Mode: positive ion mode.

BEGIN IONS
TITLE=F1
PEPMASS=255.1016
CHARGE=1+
60.0437 3
80.0632 4
123.0443 6 C7H7O2+
135.1054 5
138.8490 6
167.0860 6 C13H11+ (loss of C3H4O3)
183.0810 27 C13H11O+ (loss of C3H4O2)
185.0962 25 C13H13O+ (loss of C3H2O2)
191.0855 8 C15H11+ (loss of CH2O2 + H2O)
194.0728 6
209.0962 33 C15H13O+ (loss of CH2O2)
210.1002 7
213.0917 53 C14H13O2+ (loss of C2H2O)
225.0712 8
225.0916 100 C15H13O2+ (loss of CH2O)
226.0950 14
232.9279 4
255.1006 7 C16H15O3+ precursor
END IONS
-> Likely formula C16H14O3 ([M+H]+, ion C16H15O3+). Eluted at 199 s.

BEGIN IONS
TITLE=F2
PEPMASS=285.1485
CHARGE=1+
107.0493 44 C7H7O+
109.0288 7 C6H5O2+
121.0646 18 C8H9O+
128.1362 7
133.0649 100 C9H9O+
145.0647 28 C10H9O+
147.0803 68 C10H11O+
173.0961 70 C12H13O+
174.0989 9
191.1068 40 C12H15O2+ (loss of C6H6O)
197.0973 9
208.8328 7
221.0965 15 C16H13O+ (loss of C2H8O2)
225.0916 37 C15H13O2+ (loss of C3H8O)
239.1067 61 C16H15O2+ (loss of C2H6O)
240.1110 8
243.1130 14
245.0692 19
249.0914 23
257.1284 14
262.0464 17
263.0813 8
267.1018 29
267.1393 14
END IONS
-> The ion is C18H21O3+. Eluted at 192 s.

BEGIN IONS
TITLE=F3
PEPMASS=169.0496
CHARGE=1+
57.0651 2
81.0699 3
84.9599 4
109.0650 5
126.0314 11 C6H6O3+•
128.0494 4
134.0223 3
140.0516 3
141.0546 100 C7H9O3+ (loss of CO)
142.0578 5
146.0599 5
169.0497 68 C8H9O4+ precursor
END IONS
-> Likely formula C8H8O4 ([M+H]+, ion C8H9O4+). Eluted at 70 s.
Candidates for C8H8O4 [M+H]+, with the chance of each: 11% 3-methoxy-6-methylcyclohex-5-ene-1,2,4-trione, COC1C(=O)C=C(C)C(=O)C1=O; 89% something else

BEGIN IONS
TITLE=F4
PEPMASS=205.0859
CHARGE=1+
105.0335 1
117.0699 1
145.0649 100 C10H9O+ (loss of C2H4O2)
146.0683 5
159.0806 19 C11H11O+ (loss of CH2O2)
178.1200 3
187.0754 30 C12H11O2+ (loss of H2O)
188.0786 2
205.0861 29 C12H13O3+ precursor
END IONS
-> The ion is C12H13O3+. Eluted at 193 s.

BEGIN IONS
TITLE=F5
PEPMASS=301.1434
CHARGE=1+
70.0654 7
123.0436 9 C7H7O2+
127.1002 6
145.0655 8 C10H9O+
147.0806 18 C10H11O+
149.0598 100 C9H9O2+
173.0965 21 C12H13O+
191.1064 19 C12H15O2+
END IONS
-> The ion is C18H21O4+. Eluted at 155 s.

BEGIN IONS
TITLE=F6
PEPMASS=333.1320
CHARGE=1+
65.0406 5
71.0480 6
123.0439 56 C7H7O2+
145.0651 20 C10H9O+
149.0599 100 C9H9O2+
150.0643 7
161.0599 10 C10H9O2+
179.0694 10
187.0756 40 C12H11O2+
199.8954 6
205.0862 18 C12H13O3+
237.0929 6
241.0861 12 C15H13O3+ (loss of C3H8O3)
251.1070 10 C17H15O2+ (loss of CH6O4)
255.1014 6 C16H15O3+ (loss of C2H6O3)
279.1011 47 C18H15O3+ (loss of 3 H2O)
287.0922 9 C16H15O5+ (loss of C2H6O)
297.1125 76 C18H17O4+ (loss of 2 H2O)
298.1143 10
END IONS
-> The ion is C18H21O6+. Eluted at 157 s.

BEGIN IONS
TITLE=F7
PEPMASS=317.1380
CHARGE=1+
105.0702 4 C8H9+
107.0492 74 C7H7O+
108.0527 4
121.0652 2
133.0649 100 C9H9O+
134.0679 4
145.0648 26 C10H9O+
146.0677 2
159.0807 6 C11H11O+
161.0597 19 C10H9O2+
171.8449 2
175.0747 2
179.0704 8 C10H11O3+
187.0755 42 C12H11O2+
188.0787 3
205.0861 10 C12H13O3+
221.0957 2
225.0912 4 C15H13O2+ (loss of C3H8O3)
235.1112 2
239.1057 10
245.0961 2
253.0856 5 C16H13O3+ (loss of C2H8O2)
257.0821 2
263.1070 24 C18H15O2+ (loss of 3 H2O)
264.1102 4
271.0967 6 C16H15O4+ (loss of C2H6O)
271.1440 2
281.1176 68 C18H17O3+ (loss of 2 H2O)
282.1209 8
299.1375 2
END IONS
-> Likely formula C18H20O5 ([M+H]+, ion C18H21O5+). Eluted at 194 s.

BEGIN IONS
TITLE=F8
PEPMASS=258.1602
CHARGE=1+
140.0681 33
214.0980 16 C12H12N3O+ (loss of C3H8)
229.1209 39 C13H15N3O+•
258.1605 100 C15H20N3O+ precursor
END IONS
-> Likely formula C15H19N3O ([M+H]+, ion C15H20N3O+). Eluted at 198 s.

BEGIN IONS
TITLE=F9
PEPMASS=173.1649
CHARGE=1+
57.0452 2
69.0703 3
71.0495 8 C4H7O+
71.0607 3
72.0811 4
86.0966 100 C5H12N+ (loss of C4H9NO)
87.0442 4
87.0998 3
88.0759 2
100.0757 9 C5H10NO+ (loss of C4H11N)
103.1231 7 C5H15N2+ (loss of C4H6O)
104.0707 2
114.0914 7 C6H12NO+ (loss of C3H9N)
128.1072 1
131.1178 3
143.0816 1
150.0143 1
154.9418 1
156.1384 38 C9H18NO+ (loss of NH3)
157.1417 2
173.1650 42 C9H21N2O+ precursor
END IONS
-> Likely formula C9H20N2O ([M+H]+, ion C9H21N2O+). Eluted at 26 s.
Candidates for C9H20N2O [M+H]+, with the chance of each: 11% N-(5-aminopentyl)butanamide, CCCC(=O)NCCCCCN (in silico); 5% N-(5-aminopentyl)-2-methylpropanamide, CC(C)C(=O)NCCCCCN; 84% something else

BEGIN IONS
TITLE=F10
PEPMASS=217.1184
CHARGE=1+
56.0499 5 C3H6N+
70.0655 16 C4H8N+
71.0497 3
72.0811 5 C4H10N+
74.0603 34 C3H8NO+
84.0446 4 C4H6NO+
84.0809 16 C5H10N+
86.0964 11 C5H12N+
98.0964 5 C6H12N+
100.0756 6 C5H10NO+
101.0595 4 C5H9O2+
114.0550 4
114.0916 4
116.0706 100 C5H10NO2+
117.0742 3
118.0866 3
125.0710 6 C6H9N2O+ (loss of C3H8O3)
128.0708 3
129.1021 8 C6H13N2O+ (loss of C3H4O3)
130.0862 6 C6H12NO2+ (loss of C3H5NO2)
137.0599 3
147.1128 4 C6H15N2O2+ (loss of C3H2O2)
154.1233 3
156.1021 3
158.0816 5 C7H12NO3+ (loss of C2H5NO)
158.1175 3
167.0818 3
172.0807 3
172.0965 7 C8H14NO3+ (loss of CH3NO)
181.0981 3
189.0616 3
199.0185 3
199.1078 12 C9H15N2O3+ (loss of H2O)
199.1441 3
200.1280 38
217.1175 46 C9H17N2O4+ precursor
END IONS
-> Likely formula C9H16N2O4 ([M+H]+, ion C9H17N2O4+). Likely class: Carboxylic acids and derivatives. Eluted at 22 s.
Candidates for C9H16N2O4 [M+H]+, with the chance of each: 46% H-thr-pro-oh, CC(O)C(N)C(=O)N1CCCC1C(=O)O; 54% something else

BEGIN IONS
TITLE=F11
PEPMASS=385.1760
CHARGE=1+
58.0656 100 C3H8N+
59.0690 1
83.9350 1
87.8789 1
158.0595 2
159.0680 3
162.0547 3
174.0547 2
280.0971 2
304.0960 3
322.1073 5 C19H16NO4+ (loss of C2H9NO)
340.1194 10
376.4071 1
385.1765 23 C21H25N2O5+ precursor
END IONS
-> Tentative composition C21H25N2O5+. Eluted at 143 s.

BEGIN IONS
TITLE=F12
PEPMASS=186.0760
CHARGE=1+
55.9346 5
69.0703 26 C5H9+
86.0967 14 C5H12N+ (loss of C3O4)
90.9475 9
96.0809 10 C6H10N+ (loss of C2H2O4)
97.0652 8 C6H9O+ (loss of C2H3NO3)
111.1332 6
122.0600 19 C7H8NO+ (loss of CH2O2 + H2O)
124.0756 8 C7H10NO+ (loss of CH2O3)
138.0545 10 C7H8NO2+ (loss of CH4O2)
140.0708 100 C7H10NO2+ (loss of CH2O2)
142.0869 6 C7H12NO2+ (loss of CO2)
147.0579 5
151.9578 6
168.0656 11 C8H10NO3+ (loss of H2O)
186.0762 15 C8H12NO4+ precursor
END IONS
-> The ion is C8H12NO4+. Eluted at 34 s.

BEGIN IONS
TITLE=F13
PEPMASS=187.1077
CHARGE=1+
70.0654 18 C4H8N+
72.0446 4 C3H6NO+
72.0811 9 C4H10N+
82.0654 4
84.0446 8 C4H6NO+
84.0808 8 C5H10N+
86.0966 5 C5H12N+
98.0602 6 C5H8NO+ (loss of C3H7NO2)
109.0761 4
112.0757 3
116.0707 100 C5H10NO2+ (loss of C3H5NO)
123.0916 4
124.1120 11
125.0708 4
126.0552 7 C6H8NO2+ (loss of C2H7NO)
127.0863 4 C6H11N2O+ (loss of C2H4O2)
128.0708 19 C6H10NO2+ (loss of C2H5NO)
128.1071 8 C7H14NO+ (loss of CHNO2)
131.0193 3
133.0345 5
138.0549 20 C7H8NO2+ (loss of CH7NO)
139.0585 5
139.0866 3
140.0704 5 C7H10NO2+ (loss of CH5NO)
140.1069 5
141.1015 3
142.0865 12 C7H12NO2+ (loss of CH3NO)
142.1230 8
144.0656 8 C6H10NO3+ (loss of C2H5N)
151.0864 5 C8H11N2O+ (loss of 2 H2O)
164.9841 4
168.0649 3
168.1021 4
169.0969 11 C8H13N2O2+ (loss of H2O)
170.1176 15
187.1077 68 C8H15N2O3+ precursor
END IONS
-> Likely formula C8H14N2O3 ([M+H]+, ion C8H15N2O3+). Likely class: Carboxylic acids and derivatives. Eluted at 22 s.
Candidates for C8H14N2O3 [M+H]+, with the chance of each: 27% Alanyl-proline, CC(N)C(=O)N1CCCC1C(=O)O; 73% something else

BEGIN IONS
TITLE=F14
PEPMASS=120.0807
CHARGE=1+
91.0543 3 C7H7+ (loss of CH3N)
93.0699 10 C7H9+ (loss of HCN)
95.0492 1
103.0543 31 C8H7+ (loss of NH3)
104.0575 2
118.0651 1
120.0808 100 C8H10N+ precursor
END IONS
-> The ion is C8H10N+. Eluted at 29 s.

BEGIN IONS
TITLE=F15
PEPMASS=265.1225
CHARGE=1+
62.0040 2
79.0545 3
105.0697 2
107.0492 100 C7H7O+
108.0525 4
121.0648 28 C8H9O+
133.0649 44 C9H9O+
143.0848 2
145.0651 10 C10H9O+
157.0650 5 C11H9O+
163.9593 2
171.0806 18 C12H11O+ (loss of C6H6O)
178.1046 2
195.0806 3
207.0989 4
209.0943 3
210.0672 4
219.0809 9 C16H11O+ (loss of C2H6O)
223.0754 12 C15H11O2+ (loss of C3H6)
236.0837 8
237.0912 19 C16H13O2+ (loss of C2H4)
237.1269 4 C17H17O+ (loss of CO)
247.0755 93
247.1120 5 C18H15O+ (loss of H2O)
248.0788 7
250.0984 6
265.1219 50 C18H17O2+ precursor
END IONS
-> The ion is C18H17O2+. Eluted at 188 s.
Candidates, with the chance of each: 6% 5,6,11,12-tetrahydrochrysene-2,8-diol, Oc1ccc2c(c1)CCC1=C2CCc2cc(O)ccc21 as [M+H]+; 4% 3'-methyl-2,2'-spirobi[1,3-dihydroindene]-1',5,5'-triol, CC1c2cc(O)ccc2C(O)C12Cc1ccc(O)cc1C2 as [M+H-H2O]+; 90% something else

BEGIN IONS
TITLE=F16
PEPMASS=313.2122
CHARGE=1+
107.0490 5 C7H7O+
123.0442 22 C7H7O2+
145.0650 4 C10H9O+
149.0599 8 C9H9O2+
159.0802 3 C11H11O+
204.1879 2 C15H24+•
225.1007 3 C11H15NO4+•
249.1975 3
253.0862 14
265.1915 4 C15H25N2O2+ (loss of CH4O2)
267.1037 4
277.0836 4
277.1911 20 C16H25N2O2+ (loss of 2 H2O)
295.0967 6
295.2018 19 C16H27N2O3+ (loss of H2O)
313.2126 100 C16H29N2O4+ precursor
END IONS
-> Likely formula C16H28N2O4 ([M+H]+, ion C16H29N2O4+). Eluted at 176 s.
Candidates for C16H28N2O4 [M+H]+, with the chance of each: 17% CCCCCCCCc1cn2c(n1)C(O)C(O)C(O)C2CO; 8% 3-[3,5,6-tris(3-hydroxypropyl)pyrazin-2-yl]propan-1-ol, OCCCc1nc(CCCO)c(CCCO)nc1CCCO; 4% 3-[3,5,6-tris(3-hydroxypropyl)pyridazin-4-yl]propan-1-ol, OCCCc1nnc(CCCO)c(CCCO)c1CCCO; 71% something else

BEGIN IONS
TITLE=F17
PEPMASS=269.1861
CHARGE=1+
81.0701 4 C6H9+
188.1434 12 C13H18N+ (loss of CH7NO3)
205.1699 31 C13H21N2+ (loss of CH2O2 + H2O)
233.1652 16 C14H21N2O+ (loss of 2 H2O)
251.1756 100 C14H23N2O2+ (loss of H2O)
252.1802 4
269.1888 19 C14H25N2O3+ precursor
END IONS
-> The ion is C14H25N2O3+. Eluted at 176 s.

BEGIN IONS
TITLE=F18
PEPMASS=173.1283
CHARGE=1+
69.0158 6
113.0709 86 C5H9N2O+ (loss of C3H8O)
122.0189 10
148.9766 13
150.0142 31
155.1180 100 C8H15N2O+ (loss of H2O)
173.1286 88 C8H17N2O2+ precursor
END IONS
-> Likely formula C8H16N2O2 ([M+H]+, ion C8H17N2O2+). Eluted at 53 s.
Candidates for C8H16N2O2 [M+H]+, with the chance of each: 21% 1-(3-hydroxybutyl)-1,3-diazinan-2-one, CC(O)CCN1CCCNC1=O; 79% something else

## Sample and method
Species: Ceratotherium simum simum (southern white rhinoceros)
MS platform: Q Exactive
Method: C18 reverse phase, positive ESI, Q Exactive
Sex: female
Extract: methanol-water (1:1)
Material: feces
Health: healthy
Data set: SD Zoo - Rhino fecal samples 2019
MassIVE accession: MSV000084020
